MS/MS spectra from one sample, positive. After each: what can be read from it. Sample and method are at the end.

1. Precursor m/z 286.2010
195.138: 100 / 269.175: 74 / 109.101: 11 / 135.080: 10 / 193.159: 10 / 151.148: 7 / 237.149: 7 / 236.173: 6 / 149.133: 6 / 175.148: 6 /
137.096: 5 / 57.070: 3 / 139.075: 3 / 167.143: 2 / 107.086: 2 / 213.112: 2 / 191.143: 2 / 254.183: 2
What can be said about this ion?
Fragments: 269.175 C15H25O4+, 195.138 C12H19O2+, 135.080 C9H11O+, 109.101 C8H13+. Ion formula C15H28NO4+; adduct and structure open. Eluted at 711 s.

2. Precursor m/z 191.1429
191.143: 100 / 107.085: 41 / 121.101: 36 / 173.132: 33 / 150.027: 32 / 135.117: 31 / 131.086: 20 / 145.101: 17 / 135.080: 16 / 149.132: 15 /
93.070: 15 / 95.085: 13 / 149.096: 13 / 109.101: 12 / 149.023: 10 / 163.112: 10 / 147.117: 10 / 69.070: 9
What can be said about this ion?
Peaks explained: 173.132 C13H17+, 121.101 C9H13+, 107.085 C8H11+. Ion formula C13H19O+; adduct and structure open. Eluted at 709 s.

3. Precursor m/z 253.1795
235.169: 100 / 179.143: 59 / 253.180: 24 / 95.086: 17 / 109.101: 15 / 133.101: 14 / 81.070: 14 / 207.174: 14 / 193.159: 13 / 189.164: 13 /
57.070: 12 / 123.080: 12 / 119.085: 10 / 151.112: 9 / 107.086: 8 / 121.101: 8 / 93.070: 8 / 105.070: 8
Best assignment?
Main product ions: 235.169 C15H23O2+, 179.143 C12H19O+, 95.086 C7H11+. Likely formula C15H24O3 ([M+H]+, ion C15H25O3+). Eluted at 734 s.

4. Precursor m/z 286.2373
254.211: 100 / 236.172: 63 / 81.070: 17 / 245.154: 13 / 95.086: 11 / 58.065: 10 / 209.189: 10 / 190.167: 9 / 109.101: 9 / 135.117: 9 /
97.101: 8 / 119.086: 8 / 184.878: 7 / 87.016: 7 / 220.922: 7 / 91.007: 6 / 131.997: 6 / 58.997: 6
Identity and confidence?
Fragment formulas: 254.211 C15H28NO2+, 209.189 C14H25O+, 109.101 C8H13+, 95.086 C7H11+, 81.070 C6H9+, 58.065 C3H8N+. Ion formula C16H32NO3+; adduct and structure open. Eluted at 731 s.

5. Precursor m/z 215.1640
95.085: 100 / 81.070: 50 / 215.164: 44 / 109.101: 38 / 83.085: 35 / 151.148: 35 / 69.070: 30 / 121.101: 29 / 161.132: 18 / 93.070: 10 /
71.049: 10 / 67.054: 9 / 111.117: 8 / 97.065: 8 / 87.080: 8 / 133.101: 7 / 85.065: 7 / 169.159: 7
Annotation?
Fragments: 95.085 C7H11+, 81.070 C6H9+. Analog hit: Dodecanedioic acid | O=C(O)CCCCCCCCCCC(=O)O | [M+H-H2O]+ | delta +2.0157 | +H2. Ion formula C12H23O3+. Most simply two more hydrogens (a reduced form), position undetermined. The scaffold is a hypothesis. Eluted at 720 s.

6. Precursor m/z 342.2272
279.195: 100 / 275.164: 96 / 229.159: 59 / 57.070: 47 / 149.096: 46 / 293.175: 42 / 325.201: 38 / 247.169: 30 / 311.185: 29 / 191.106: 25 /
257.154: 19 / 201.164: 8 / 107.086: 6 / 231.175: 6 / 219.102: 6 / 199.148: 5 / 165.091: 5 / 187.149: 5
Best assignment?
Fragment formulas: 279.195 C17H27O3+, 275.164 C17H23O3+. Likely formula C18H28O5 ([M+NH4]+, ion C18H32NO5+). Eluted at 724 s.

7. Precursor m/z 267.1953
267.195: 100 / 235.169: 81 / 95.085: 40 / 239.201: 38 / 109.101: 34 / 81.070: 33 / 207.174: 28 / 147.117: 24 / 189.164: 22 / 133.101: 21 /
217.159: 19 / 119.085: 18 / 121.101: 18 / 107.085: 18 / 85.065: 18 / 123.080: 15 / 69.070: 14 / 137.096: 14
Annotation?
Fragment formulas: 235.169 C15H23O2+, 207.174 C14H23O+, 147.117 C11H15+, 109.101 C8H13+, 95.085 C7H11+, 81.070 C6H9+. Level 3: related to the [M+H]+ ion of Methyl jasmonate, CCC=CCC1C(=O)CCC1CC(=O)OC, with +C3H6 (+42.0470 Da). That gives C16H26O3 ([M+H]+). The link is tentative. Eluted at 731 s.

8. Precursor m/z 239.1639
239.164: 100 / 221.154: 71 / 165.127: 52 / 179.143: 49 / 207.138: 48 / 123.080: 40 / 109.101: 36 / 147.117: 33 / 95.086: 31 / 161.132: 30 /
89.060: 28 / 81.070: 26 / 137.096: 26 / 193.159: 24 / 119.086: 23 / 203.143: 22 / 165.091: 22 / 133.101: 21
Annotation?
Main product ions: 221.154 C14H21O2+, 207.138 C13H19O2+, 179.143 C12H19O+, 165.127 C11H17O+, 123.080 C8H11O+, 109.101 C8H13+. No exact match. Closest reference: Methyl jasmonate, CCC=CCC1C(=O)CCC1CC(=O)OC ([M+H]+ 225.1485), shifted by +14.0157 (+CH2). Formula C14H22O3, [M+H]+. The scaffold is a hypothesis. Eluted at 713 s.

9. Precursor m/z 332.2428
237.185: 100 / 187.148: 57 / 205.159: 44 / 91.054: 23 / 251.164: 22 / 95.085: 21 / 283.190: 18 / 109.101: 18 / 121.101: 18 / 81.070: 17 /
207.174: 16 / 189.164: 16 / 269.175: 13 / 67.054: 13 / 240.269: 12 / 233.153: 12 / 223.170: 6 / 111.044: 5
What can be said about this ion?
Fragments: 251.164 C15H23O3+, 237.185 C15H25O2+, 205.159 C14H21O+, 187.148 C14H19+, 95.085 C7H11+, 91.054 C7H7+. Ion formula C17H34NO5+; adduct and structure open. Eluted at 732 s.

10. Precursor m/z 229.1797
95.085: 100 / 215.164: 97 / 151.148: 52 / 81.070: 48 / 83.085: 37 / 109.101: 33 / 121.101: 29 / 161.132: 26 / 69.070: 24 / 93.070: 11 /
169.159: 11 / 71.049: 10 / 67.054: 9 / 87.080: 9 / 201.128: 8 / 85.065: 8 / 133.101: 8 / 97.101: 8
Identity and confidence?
Likely formula C13H24O3 ([M+H]+, ion C13H25O3+). Likely class: Fatty Acyls. Eluted at 720 s.

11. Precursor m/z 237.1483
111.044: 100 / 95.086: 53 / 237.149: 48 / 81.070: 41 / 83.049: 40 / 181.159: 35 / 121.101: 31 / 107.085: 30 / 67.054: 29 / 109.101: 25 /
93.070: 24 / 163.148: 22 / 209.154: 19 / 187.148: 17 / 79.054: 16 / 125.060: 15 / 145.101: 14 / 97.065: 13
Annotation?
Ion formula C14H21O3+; adduct and structure open. Eluted at 729 s.

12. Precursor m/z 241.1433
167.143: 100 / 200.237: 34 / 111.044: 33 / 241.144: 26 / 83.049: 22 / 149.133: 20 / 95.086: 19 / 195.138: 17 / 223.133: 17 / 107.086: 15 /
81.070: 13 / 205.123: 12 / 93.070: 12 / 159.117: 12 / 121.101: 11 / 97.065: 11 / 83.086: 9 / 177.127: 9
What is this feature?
Fragments: 167.143 C11H19O+, 111.044 C6H7O2+, 83.049 C5H7O+. Ion formula C13H21O4+; adduct and structure open. May be an in-source fragment. Eluted at 703 s.

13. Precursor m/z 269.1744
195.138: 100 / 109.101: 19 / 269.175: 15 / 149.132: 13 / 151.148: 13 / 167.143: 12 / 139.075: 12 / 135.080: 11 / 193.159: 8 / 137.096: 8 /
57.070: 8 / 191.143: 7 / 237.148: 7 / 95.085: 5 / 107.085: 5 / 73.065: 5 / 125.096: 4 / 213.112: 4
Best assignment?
Peaks explained: 195.138 C12H19O2+, 109.101 C8H13+. Ion formula C15H25O4+; adduct and structure open. May be an in-source fragment. Eluted at 712 s.

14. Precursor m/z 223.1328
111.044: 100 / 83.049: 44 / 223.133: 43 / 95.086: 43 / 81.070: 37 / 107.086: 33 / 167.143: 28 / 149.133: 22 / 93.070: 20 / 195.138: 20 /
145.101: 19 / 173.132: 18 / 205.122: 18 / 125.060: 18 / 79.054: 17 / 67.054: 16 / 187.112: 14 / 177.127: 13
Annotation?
Main product ions: 111.044 C6H7O2+, 95.086 C7H11+, 83.049 C5H7O+, 81.070 C6H9+. Ion formula C13H19O3+; adduct and structure open. May be an in-source fragment. Possibly an in-source product of scan 12. Eluted at 702 s.

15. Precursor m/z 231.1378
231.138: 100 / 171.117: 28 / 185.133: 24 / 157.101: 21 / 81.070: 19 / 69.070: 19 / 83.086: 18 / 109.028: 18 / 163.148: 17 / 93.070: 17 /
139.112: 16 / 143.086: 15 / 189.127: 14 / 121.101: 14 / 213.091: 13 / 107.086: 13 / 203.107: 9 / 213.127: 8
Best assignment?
Fragments: 185.133 C14H17+, 171.117 C13H15+, 157.101 C12H13+, 81.070 C6H9+. Ion formula C15H19O2+; adduct and structure open. Eluted at 709 s.

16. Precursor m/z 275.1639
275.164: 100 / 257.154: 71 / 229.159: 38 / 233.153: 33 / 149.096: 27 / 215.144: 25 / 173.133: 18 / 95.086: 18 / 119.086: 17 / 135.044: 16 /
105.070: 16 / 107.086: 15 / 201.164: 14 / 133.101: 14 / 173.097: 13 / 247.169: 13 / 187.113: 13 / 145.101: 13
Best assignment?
Peaks explained: 257.154 C17H21O2+, 233.153 C15H21O2+, 229.159 C16H21O+. Ion formula C17H23O3+; adduct and structure open. Eluted at 722 s.

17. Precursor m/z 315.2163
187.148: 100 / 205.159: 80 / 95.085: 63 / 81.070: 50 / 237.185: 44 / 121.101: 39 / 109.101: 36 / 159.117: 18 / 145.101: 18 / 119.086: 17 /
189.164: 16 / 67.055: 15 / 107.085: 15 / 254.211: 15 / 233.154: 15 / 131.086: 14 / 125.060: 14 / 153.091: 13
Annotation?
Peaks explained: 237.185 C15H25O2+, 205.159 C14H21O+, 187.148 C14H19+, 121.101 C9H13+, 95.085 C7H11+, 81.070 C6H9+. Likely formula C17H30O5 ([M+H]+, ion C17H31O5+). Eluted at 726 s.

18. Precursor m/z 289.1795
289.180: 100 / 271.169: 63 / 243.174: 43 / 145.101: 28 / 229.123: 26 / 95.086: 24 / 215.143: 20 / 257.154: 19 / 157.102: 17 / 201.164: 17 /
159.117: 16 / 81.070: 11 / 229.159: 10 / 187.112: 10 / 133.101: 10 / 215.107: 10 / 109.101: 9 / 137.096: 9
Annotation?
Ion formula C18H25O3+; adduct and structure open. Eluted at 717 s.

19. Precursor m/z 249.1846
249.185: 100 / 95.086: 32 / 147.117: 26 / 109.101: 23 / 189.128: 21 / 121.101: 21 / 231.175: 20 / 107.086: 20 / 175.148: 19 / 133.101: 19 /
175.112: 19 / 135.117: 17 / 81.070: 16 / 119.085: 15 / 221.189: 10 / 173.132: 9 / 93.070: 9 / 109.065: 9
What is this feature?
Fragment formulas: 231.175 C16H23O+, 189.128 C13H17O+, 147.117 C11H15+, 121.101 C9H13+, 109.101 C8H13+, 95.086 C7H11+. Ion formula C16H25O2+; adduct and structure open. Eluted at 732 s.

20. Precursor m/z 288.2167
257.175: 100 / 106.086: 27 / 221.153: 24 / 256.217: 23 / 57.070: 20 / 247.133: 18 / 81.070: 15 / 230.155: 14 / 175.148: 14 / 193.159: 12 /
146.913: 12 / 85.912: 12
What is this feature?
Peaks explained: 257.175 C14H25O4+, 106.086 C4H12NO2+. Ion formula C15H30NO4+; adduct and structure open. Eluted at 726 s.

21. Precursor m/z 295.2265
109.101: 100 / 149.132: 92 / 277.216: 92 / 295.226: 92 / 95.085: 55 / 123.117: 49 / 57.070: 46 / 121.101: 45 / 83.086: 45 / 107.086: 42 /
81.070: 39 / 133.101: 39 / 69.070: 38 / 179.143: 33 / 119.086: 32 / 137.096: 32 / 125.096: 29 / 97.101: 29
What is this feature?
Ion formula C18H31O3+; adduct and structure open. Eluted at 734 s.

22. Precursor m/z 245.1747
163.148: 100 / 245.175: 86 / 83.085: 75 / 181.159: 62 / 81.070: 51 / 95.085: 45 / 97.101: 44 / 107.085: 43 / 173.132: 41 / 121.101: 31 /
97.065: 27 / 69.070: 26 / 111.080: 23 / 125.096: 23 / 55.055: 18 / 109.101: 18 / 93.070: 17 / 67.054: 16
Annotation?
Peaks explained: 181.159 C12H21O+, 163.148 C12H19+, 97.101 C7H13+, 95.085 C7H11+, 83.085 C6H11+, 81.070 C6H9+. [M+H]+, C13H24O4, O=C(O)CCCCCCCCCCCC(=O)O, Brassylic acid [level 2] Chain isomers are possible. Eluted at 719 s.

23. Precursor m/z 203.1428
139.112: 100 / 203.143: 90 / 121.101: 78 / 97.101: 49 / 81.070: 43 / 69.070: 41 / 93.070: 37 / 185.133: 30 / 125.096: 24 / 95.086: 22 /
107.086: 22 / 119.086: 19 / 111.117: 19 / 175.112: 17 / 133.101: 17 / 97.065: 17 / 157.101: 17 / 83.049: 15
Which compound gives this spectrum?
Fragments: 139.112 C9H15O+, 121.101 C9H13+. Ion formula C14H19O+; adduct and structure open. Eluted at 714 s.

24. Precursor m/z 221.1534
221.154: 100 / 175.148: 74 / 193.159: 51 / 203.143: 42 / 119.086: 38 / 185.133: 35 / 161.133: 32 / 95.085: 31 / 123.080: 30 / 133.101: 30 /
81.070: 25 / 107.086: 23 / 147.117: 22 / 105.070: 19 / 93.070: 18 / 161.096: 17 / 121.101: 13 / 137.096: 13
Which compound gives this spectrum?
Fragment formulas: 203.143 C14H19O+, 193.159 C13H21O+, 175.148 C13H19+, 119.086 C9H11+. Ion formula C14H21O2+; adduct and structure open. Eluted at 713 s.

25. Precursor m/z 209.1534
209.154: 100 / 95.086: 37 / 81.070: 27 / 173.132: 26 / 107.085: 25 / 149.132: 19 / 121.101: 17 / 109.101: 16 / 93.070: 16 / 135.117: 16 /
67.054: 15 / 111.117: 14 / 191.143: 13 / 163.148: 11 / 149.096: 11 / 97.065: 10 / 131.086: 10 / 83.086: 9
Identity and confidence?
Assigned ions: 95.086 C7H11+, 81.070 C6H9+. Ion formula C13H21O2+; adduct and structure open. Eluted at 718 s.

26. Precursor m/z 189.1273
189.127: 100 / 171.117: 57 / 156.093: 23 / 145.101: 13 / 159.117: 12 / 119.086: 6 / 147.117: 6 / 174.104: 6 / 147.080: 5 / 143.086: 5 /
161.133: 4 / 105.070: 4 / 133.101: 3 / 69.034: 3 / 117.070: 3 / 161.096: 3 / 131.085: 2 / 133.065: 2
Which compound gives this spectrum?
Fragment formulas: 171.117 C13H15+, 159.117 C12H15+, 145.101 C11H13+. Ion formula C13H17O+; adduct and structure open. Eluted at 720 s.

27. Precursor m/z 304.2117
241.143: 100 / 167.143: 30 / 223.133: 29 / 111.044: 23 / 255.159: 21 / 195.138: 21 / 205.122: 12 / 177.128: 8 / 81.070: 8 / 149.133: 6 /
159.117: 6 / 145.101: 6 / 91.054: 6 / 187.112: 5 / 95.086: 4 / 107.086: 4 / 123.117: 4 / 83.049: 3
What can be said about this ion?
Fragments: 241.143 C13H21O4+, 167.143 C11H19O+. Likely formula C15H26O5 ([M+NH4]+, ion C15H30NO5+). Eluted at 700 s.

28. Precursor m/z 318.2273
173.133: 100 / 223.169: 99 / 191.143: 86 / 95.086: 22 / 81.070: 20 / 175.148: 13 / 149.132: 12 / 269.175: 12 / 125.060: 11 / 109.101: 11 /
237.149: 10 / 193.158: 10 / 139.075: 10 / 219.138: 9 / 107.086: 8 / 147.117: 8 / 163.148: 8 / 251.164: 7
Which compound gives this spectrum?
Fragment formulas: 223.169 C14H23O2+, 191.143 C13H19O+, 173.133 C13H17+, 95.086 C7H11+. Ion formula C16H32NO5+; adduct and structure open. Eluted at 701 s.

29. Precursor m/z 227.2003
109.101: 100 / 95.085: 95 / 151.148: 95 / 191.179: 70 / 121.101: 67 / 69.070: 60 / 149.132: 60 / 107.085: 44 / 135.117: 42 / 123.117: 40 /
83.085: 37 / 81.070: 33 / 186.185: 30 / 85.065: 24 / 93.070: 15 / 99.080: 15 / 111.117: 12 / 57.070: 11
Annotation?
Main product ions: 191.179 C14H23+, 151.148 C11H19+, 121.101 C9H13+, 109.101 C8H13+, 95.085 C7H11+, 69.070 C5H9+. Likely formula C14H26O2 ([M+H]+, ion C14H27O2+). Eluted at 708 s.

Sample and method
Listed for the study as a whole: Synechococcus, environmental samples
Instrument: Q Exactive
Preparation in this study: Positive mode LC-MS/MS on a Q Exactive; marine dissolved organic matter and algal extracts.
This injection: method: positive mode MS/MS, Q Exactive
Project: DOM Interlab-LCMS 2021 - lab22
Keywords: interlab study, DOM
